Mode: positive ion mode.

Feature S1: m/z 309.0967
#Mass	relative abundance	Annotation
275.0914	1.000
227.0702	0.476	C14H11O3+ (CH6O4 lost)
231.0653	0.397	C13H11O4+ (C2H6O3 lost)
291.0858	0.350	C15H15O6+ (H2O lost)
273.0753	0.350	C15H13O5+ (2 H2O lost)
236.1070	0.293
215.0704	0.273	C13H11O3+ (C2H6O4 lost)
165.0546	0.268	C9H9O3+
81.0336	0.262	C5H5O+
208.1329	0.237
245.0807	0.220	C14H13O4+ (CH2O2 + H2O lost)
213.0546	0.217	C13H9O3+ (C2H8O4 lost)
255.0653	0.200	C15H11O4+ (3 H2O lost)
264.1229	0.183
203.0709	0.181	C12H11O3+
309.0966	0.161	C15H17O7+ (precursor)
126.0916	0.159
292.1181	0.157
217.0495	0.157	C12H9O4+ (C3H8O3 lost)
101.0599	0.157	C5H9O2+
137.0601	0.156	C8H9O2+
55.0547	0.148	C4H7+
222.0915	0.148
139.0393	0.139	C7H7O3+
209.0450	0.127	C10H9O5+
189.0551	0.117	C11H9O3+
100.0757	0.115
70.0655	0.112
Call: The ion is best explained as C15H17O7+. Retention 2.8 min.

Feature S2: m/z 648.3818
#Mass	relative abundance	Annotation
89.0598	1.000	C4H9O2+
133.0863	0.588	C6H13O3+
87.0442	0.334	C4H7O2+
99.0441	0.311	C5H7O2+
155.0705	0.298	C8H11O3+
111.0442	0.157	C6H7O2+
177.1125	0.118	C8H17O4+
69.0339	0.094	C4H5O+
83.0493	0.081	C5H7O+
125.0600	0.080	C7H9O2+
173.0810	0.074	C8H13O4+
131.0706	0.051	C6H11O3+
95.0492	0.048	C6H7O+
129.0548	0.045	C6H9O3+
73.0287	0.045	C3H5O2+
199.0970	0.043	C10H15O4+
97.0285	0.039
137.0602	0.036
117.0913	0.036
287.1491	0.035
81.0337	0.035
113.0597	0.033
156.0741	0.031
90.0632	0.029
175.0969	0.029
261.1336	0.027
107.0704	0.027
217.1074	0.024
Call: C28H58NO15+; most likely C28H54O15 as [M+NH4]+. No structure assigned. Retention 2.8 min.
Structure candidates for C28H54O15 [M+NH4]+, most likely first: OCCOCCOCCOCCOCCOCCOC1COC2C(OCCOCCOCCOCCOCCO)COC12 (in silico) 0.14; none of these 0.86

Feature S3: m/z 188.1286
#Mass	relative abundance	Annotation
86.0965	1.000	C5H12N+
132.1022	0.353	C6H14NO2+ (C3H4O lost)
125.0964	0.101	C8H13O+ (CH5NO2 lost)
142.1230	0.096	C8H16NO+ (CH2O2 lost)
111.0806	0.079	C7H11O+ (C2H7NO2 lost)
87.0998	0.074
57.0340	0.058	C3H5O+
72.0810	0.043	C4H10N+
153.0911	0.042	C9H13O2+ (H2O + NH3 lost)
91.8889	0.029
81.0700	0.024
133.1058	0.021
138.0915	0.021
71.0494	0.021
Call: C9H18NO3+; most likely C9H17NO3 as [M+H]+. No structure assigned. Class: Carboxylic acids and derivatives. Retention 2.8 min.
Structure candidates for C9H17NO3 [M+H]+, most likely first: 4-methyl-2-(propanoylamino)pentanoic acid, CCC(=O)NC(CC(C)C)C(=O)O 0.21; none of these 0.79

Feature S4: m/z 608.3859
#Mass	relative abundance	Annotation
89.0598	1.000	C4H9O2+
133.0862	0.464	C6H13O3+
87.0442	0.144	C4H7O2+
177.1124	0.066	C8H17O4+
90.0631	0.040
134.0894	0.030
131.0705	0.029
73.0651	0.021	C4H9O+
Call: [M+NH4]+ of C26H54O14. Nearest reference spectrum HO-PEG13-OH, OCCOCCOCCOCCOCCOCCOCCOCCOCCOCCOCCOCCOCCO; the fit is partial, so an isomer is as likely. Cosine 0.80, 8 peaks. Retention 2.8 min.

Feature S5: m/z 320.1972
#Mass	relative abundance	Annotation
195.1133	1.000	C10H15N2O2+
320.1975	0.684	C17H26N3O3+ (precursor)
303.1708	0.226	C17H23N2O3+ (NH3 lost)
177.1024	0.185	C10H13N2O+
126.0917	0.097	C7H12NO+
196.1167	0.091
83.0856	0.083	C6H11+
55.0548	0.081	C4H7+
243.1491	0.081	C15H19N2O+ (C2H7NO2 lost)
259.0964	0.074
86.0966	0.069	C5H12N+
108.0810	0.069	C7H10N+
120.0810	0.068	C8H10N+
180.1022	0.067	C10H14NO2+
275.0911	0.064
163.0391	0.062	C9H7O3+
196.0975	0.062	C10H14NO3+
276.1231	0.062
178.0866	0.057	C10H12NO2+
81.0337	0.052	C5H5O+
150.0914	0.051	C9H12NO+
160.0758	0.051	C10H10NO+
257.0811	0.050
136.0763	0.049	C8H10NO+
303.0860	0.049
275.1394	0.049	C15H19N2O3+ (C2H7N lost)
125.0601	0.049	C7H9O2+
124.0757	0.047	C7H10NO+
Call: Best formula C17H25N3O3 as [M+H]+; not identified further. Retention 2.8 min.

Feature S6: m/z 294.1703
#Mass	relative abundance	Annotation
102.0914	1.000	C5H12NO+
294.1701	0.653	C16H24NO4+ (precursor)
84.0809	0.397	C5H10N+
149.0599	0.149	C9H9O2+
160.0758	0.131	C10H10NO+
123.0442	0.101	C7H7O2+
80.0496	0.076	C5H6N+
193.0867	0.071	C11H13O3+
276.1226	0.057
276.1591	0.055	C16H22NO3+ (H2O lost)
152.1074	0.053	C9H14NO+
103.0947	0.052
131.0495	0.048	C9H7O+
259.0963	0.042
248.1278	0.035
126.0916	0.033
101.0598	0.031
70.0654	0.031
248.0918	0.030
59.0496	0.029
81.0336	0.029
163.0755	0.028
86.0602	0.028
250.1077	0.027
202.0861	0.027
112.0758	0.026
277.1069	0.026
120.0812	0.025
Call: The ion is C16H24NO4+. Retention 2.8 min.

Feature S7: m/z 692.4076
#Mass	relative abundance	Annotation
89.0597	1.000	C4H9O2+
133.0862	0.420	C6H13O3+
87.0441	0.363	C4H7O2+
99.0441	0.286	C5H7O2+
155.0703	0.145	C8H11O3+
69.0338	0.137	C4H5O+
111.0441	0.110	C6H7O2+
83.0492	0.077	C5H7O+
125.0600	0.066	C7H9O2+
177.1123	0.058	C8H17O4+
95.0492	0.056	C6H7O+
137.0602	0.052	C8H9O2+
73.0287	0.052	C3H5O2+
131.0706	0.051	C6H11O3+
173.0812	0.051	C8H13O4+
81.0336	0.048	C5H5O+
73.0650	0.042	C4H9O+
129.0549	0.035
156.0738	0.034
113.0599	0.031
90.0631	0.030
134.0898	0.029
91.8878	0.024
175.0967	0.022
329.1166	0.021
243.1227	0.021
Call: C30H62NO16+; most likely C30H58O16 as [M+NH4]+. No structure assigned. Retention 2.8 min.

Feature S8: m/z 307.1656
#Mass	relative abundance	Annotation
164.0706	1.000	C9H10NO2+
138.0917	0.303	C8H12NO+
182.0815	0.266	C9H12NO3+
152.0707	0.201	C8H10NO2+
136.0760	0.103	C8H10NO+
165.0741	0.089
126.0916	0.072	C7H12NO+
307.1649	0.069	C16H23N2O4+ (precursor)
125.0236	0.049	C6H5O3+
170.0811	0.044	C8H12NO3+
124.0759	0.043	C7H10NO+
137.0601	0.038
289.1060	0.034
183.0849	0.030
81.0336	0.030
150.0550	0.028
288.1234	0.028
289.1549	0.027
191.0707	0.027
83.0493	0.023
139.0950	0.023
101.0597	0.022
131.1295	0.022
70.0654	0.020
153.0741	0.020
Call: The ion is C16H23N2O4+. Retention 2.8 min.

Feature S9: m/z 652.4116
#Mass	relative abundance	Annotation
89.0597	1.000	C4H9O2+
133.0862	0.523	C6H13O3+
87.0441	0.163	C4H7O2+
177.1125	0.081	C8H17O4+
90.0631	0.053
131.0708	0.041	C6H11O3+
70.0654	0.038
117.0912	0.033	C6H13O2+
221.1384	0.025	C10H21O5+
392.3422	0.024
134.0898	0.023
565.1495	0.023
559.0989	0.022
84.0810	0.021
356.9741	0.021
124.9622	0.021
267.7603	0.020
290.1946	0.020
Call: Formula C28H58O15, ion [M+NH4]+. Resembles HO-PEG14-OH (OCCOCCOCCOCCOCCOCCOCCOCCOCCOCCOCCOCCOCCOCCO) but not peak for peak; possibly an isomer. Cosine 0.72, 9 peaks. Retention 2.9 min.

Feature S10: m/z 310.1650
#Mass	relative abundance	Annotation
126.0916	1.000	C7H12NO+
100.0757	0.703	C5H10NO+
291.1703	0.473
83.0857	0.353	C6H11+
166.0863	0.345	C9H12NO2+
123.0442	0.210	C7H7O2+
55.0547	0.190	C4H7+
292.1739	0.154
127.0949	0.133
96.0444	0.131	C5H6NO+
101.0791	0.112
124.0477	0.111
118.0864	0.088	C5H12NO2+
149.0600	0.058	C9H9O2+
72.0810	0.053	C4H10N+
192.0738	0.049
163.0389	0.046	C9H7O3+
293.1738	0.040
101.0599	0.039
167.0894	0.038
84.0890	0.037
165.0548	0.032
163.0753	0.032
193.0864	0.031
211.0868	0.030
81.0337	0.028
138.0916	0.028
184.0972	0.027
Call: The ion is C16H24NO5+. Retention 2.9 min.

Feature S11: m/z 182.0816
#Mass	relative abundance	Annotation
164.0706	1.000	C9H10NO2+ (H2O lost)
136.0760	0.705	C8H10NO+ (CH2O2 lost)
113.9639	0.413
131.9745	0.113
165.0740	0.111
141.9588	0.103
159.9692	0.069
137.0794	0.062
72.9373	0.039
90.9477	0.020
Call: C9H12NO3+; most likely C9H11NO3 as [M+H]+. No structure assigned. Retention 2.9 min.

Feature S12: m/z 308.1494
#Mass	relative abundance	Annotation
100.0757	1.000	C5H10NO+
123.0442	0.921	C7H7O2+
126.0915	0.881	C7H12NO+
291.1702	0.493
164.0706	0.417	C9H10NO2+
191.0705	0.294	C11H11O3+
166.0863	0.269	C9H12NO2+
83.0856	0.265	C6H11+
96.0444	0.200	C5H6NO+
55.0547	0.142	C4H7+
138.0917	0.124	C8H12NO+
182.0815	0.093	C9H12NO3+
124.0476	0.073
136.0760	0.071	C8H10NO+
165.0741	0.070
149.0600	0.070	C9H9O2+
118.0864	0.069	C5H12NO2+
261.1021	0.057
152.0707	0.056	C8H10NO2+
262.1054	0.054
101.0791	0.053
86.0965	0.050	C5H12N+
308.1483	0.048	C16H22NO5+ (precursor)
163.0754	0.045	C10H11O2+
292.1743	0.044
145.0650	0.044	C10H9O+
192.0736	0.041
147.0442	0.040
Call: The ion is C16H22NO5+. Retention 2.9 min.

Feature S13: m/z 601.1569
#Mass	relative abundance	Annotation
106.0288	1.000	C6H4NO+
124.0395	0.543	C6H6NO2+
78.0340	0.112	C5H4N+
107.0322	0.062
478.1245	0.059	C24H20N3O8+
96.0444	0.047
355.0927	0.038
125.0428	0.033
81.0336	0.033
70.0654	0.032
116.0708	0.025
109.0284	0.021	C6H5O2+
Call: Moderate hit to Nicofuranose, O=C(OCC1OC(O)(COC(=O)c2cccnc2)C(OC(=O)c2cccnc2)C1OC(=O)c1cccnc1)c1cccnc1; C30H24N4O10 as [M+H]+. The formula is firmer than the structure. Class: Organic acids and derivatives / Carboxylic acids and derivatives. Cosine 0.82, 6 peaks. Retention 2.9 min.

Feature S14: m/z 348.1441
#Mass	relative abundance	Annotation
295.0963	1.000	C18H15O4+ (2 H2O + NH3 lost)
277.0858	0.347	C18H13O3+ (H9NO3 lost)
296.0997	0.226
253.0857	0.160	C16H13O3+ (C2H9NO3 lost)
224.1280	0.091	C12H18NO3+
278.0891	0.077
121.0285	0.071	C7H5O2+
313.1069	0.067	C18H17O5+ (H2O + NH3 lost)
267.1013	0.052	C17H15O3+ (CH7NO3 lost)
211.0754	0.043	C14H11O2+
147.0442	0.033
249.0910	0.032
254.0891	0.032
196.0972	0.024
Call: The ion is C18H22NO6+. Retention 3.0 min.

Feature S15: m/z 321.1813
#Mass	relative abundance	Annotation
196.0972	1.000	C10H14NO3+
108.0808	0.260	C7H10N+
168.1020	0.219	C9H14NO2+
180.1019	0.216	C10H14NO2+
126.0915	0.165	C7H12NO+
285.1235	0.164
197.1005	0.143
136.0759	0.123	C8H10NO+
303.1701	0.123	C17H23N2O3+ (H2O lost)
261.1600	0.101	C15H21N2O2+ (C2H4O2 lost)
321.1815	0.089	C17H25N2O4+ (precursor)
277.1547	0.070	C15H21N2O3+ (C2H4O lost)
233.1644	0.066	C14H21N2O+ (C3H4O3 lost)
137.0600	0.061	C8H9O2+
84.0445	0.060	C4H6NO+
83.0857	0.058	C6H11+
295.1652	0.052	C15H23N2O4+ (C2H2 lost)
110.0602	0.050	C6H8NO+
124.0760	0.049	C7H10NO+
258.1125	0.049	C15H16NO3+ (C2H9NO lost)
304.1178	0.044
275.1752	0.044	C16H23N2O2+ (CH2O2 lost)
303.1340	0.042
305.1863	0.041
55.0547	0.041	C4H7+
216.0656	0.035
166.0863	0.035
260.1283	0.035
Call: Ion formula probably C17H25N2O4+. Retention 3.0 min.

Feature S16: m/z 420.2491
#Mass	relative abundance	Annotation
420.2494	1.000	C22H34N3O5+ (precursor)
180.1019	0.485	C10H14NO2+
168.1020	0.463	C9H14NO2+
72.0811	0.395	C4H10N+
295.1653	0.375	C15H23N2O4+
249.1598	0.356	C14H21N2O2+
194.1054	0.304	C10H14N2O2+•
277.1546	0.282	C15H21N2O3+
321.1809	0.276	C17H25N2O4+ (C5H9NO lost)
108.0808	0.208	C7H10N+
150.0914	0.158	C9H12NO+
83.0857	0.141	C6H11+
55.0547	0.140	C4H7+
126.0916	0.131	C7H12NO+
303.1714	0.124	C17H23N2O3+
233.0759	0.112
374.2442	0.098	C21H32N3O3+ (CH2O2 lost)
89.0598	0.092
86.0965	0.086	C5H12N+
296.1689	0.080
169.1058	0.061
116.0707	0.060	C5H10NO2+
224.1278	0.058	C12H18NO3+
107.0493	0.054	C7H7O+
70.0655	0.051	C4H8N+
134.0968	0.047	C9H12N+
275.1752	0.044	C16H23N2O2+
250.1627	0.044
Call: The ion is C22H34N3O5+. Retention 3.1 min.

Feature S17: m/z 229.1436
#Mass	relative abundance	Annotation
147.1171	1.000	C11H15+ (CH6O4 lost)
229.1435	0.940	C12H21O4+ (precursor)
165.1275	0.378	C11H17O+ (CH2O2 + H2O lost)
81.0701	0.301	C6H9+
123.1170	0.245	C9H15+
165.0547	0.239
175.1118	0.212	C12H15O+ (3 H2O lost)
183.0656	0.194
157.1012	0.171	C12H13+ (H8O4 lost)
105.0702	0.141	C8H9+
119.0860	0.137	C9H11+
109.0652	0.133	C7H9O+
67.0546	0.117	C5H7+
109.1015	0.113	C8H13+
121.1015	0.108	C9H13+
91.0543	0.107	C7H7+
211.1334	0.100
148.1207	0.099
100.0759	0.098
95.0856	0.096	C7H11+
182.1183	0.094
70.0656	0.089
193.1232	0.088	C12H17O2+ (2 H2O lost)
107.0858	0.085	C8H11+
83.0858	0.082	C6H11+
93.0700	0.075	C7H9+
123.0446	0.075
113.0599	0.073	C6H9O2+
Call: C12H20O4, [M+H]+: FA 12:2;O2 or an isomer (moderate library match). Only the carbons, unsaturation and extra oxygens of the chain are known. Belongs to fatty acid. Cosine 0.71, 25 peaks. Retention 3.1 min.

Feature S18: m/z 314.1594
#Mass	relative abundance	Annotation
126.0916	1.000	C7H12NO+
83.0857	0.406	C6H11+
149.0598	0.299	C9H9O2+
55.0548	0.245	C4H7+
236.1282	0.170	C13H18NO3+ (C2H6O3 lost)
314.1599	0.139	C15H24NO6+ (precursor)
278.1387	0.135	C15H20NO4+ (2 H2O lost)
133.0651	0.111	C9H9O+
269.0811	0.108
297.0755	0.099
123.0442	0.093	C7H7O2+
219.1015	0.091	C13H15O3+ (C2H9NO3 lost)
296.1495	0.087	C15H22NO5+ (H2O lost)
261.1123	0.085	C15H17O4+ (2 H2O + NH3 lost)
278.1750	0.083
163.0754	0.075	C10H11O2+
279.1227	0.071	C15H19O5+ (H2O + NH3 lost)
127.0948	0.068
250.1439	0.062	C14H20NO3+ (CH2O2 + H2O lost)
296.1859	0.061
196.1333	0.061	C11H18NO2+
121.0651	0.055	C8H9O+
147.0807	0.054	C10H11O+
175.0396	0.053
120.0811	0.052	C8H10N+
97.0648	0.050	C6H9O+
233.1177	0.050	C14H17O3+ (CH7NO3 lost)
297.1498	0.049
Call: The ion is C15H24NO6+. Retention 3.1 min.

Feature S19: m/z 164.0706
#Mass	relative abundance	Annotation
136.0760	1.000	C8H10NO+ (CO lost)
164.0706	0.308	C9H10NO2+ (precursor)
120.0810	0.147	C8H10N+ (CO2 lost)
137.0794	0.095
100.0245	0.063
124.0872	0.053
140.0712	0.044
91.8873	0.043
91.0541	0.034
57.0704	0.031
105.0701	0.031
95.0491	0.030
138.0552	0.030
81.0701	0.030
93.0701	0.028
107.0856	0.027
142.9786	0.027
147.0807	0.025
148.0871	0.024
89.0597	0.023
119.0856	0.022
129.8762	0.022
123.0440	0.022
107.0494	0.021
109.0651	0.021
126.0553	0.020
Call: The ion is C9H10NO2+. Retention 3.1 min.

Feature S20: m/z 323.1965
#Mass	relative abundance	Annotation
168.1020	1.000	C9H14NO2+
108.0808	0.615	C7H10N+
180.1021	0.472	C10H14NO2+
166.0863	0.162	C9H12NO2+
305.1859	0.125	C17H25N2O3+ (H2O lost)
169.1053	0.116
156.1019	0.094	C8H14NO2+
138.0916	0.084	C8H12NO+
245.1648	0.083	C15H21N2O+ (C2H6O3 lost)
181.1054	0.057
150.0915	0.055	C9H12NO+
109.0842	0.051
95.0855	0.032
306.1892	0.030
323.1965	0.028	C17H27N2O4+ (precursor)
124.0759	0.028
247.1440	0.027
96.0444	0.021
Call: Ion formula probably C17H27N2O4+. Retention 3.2 min.
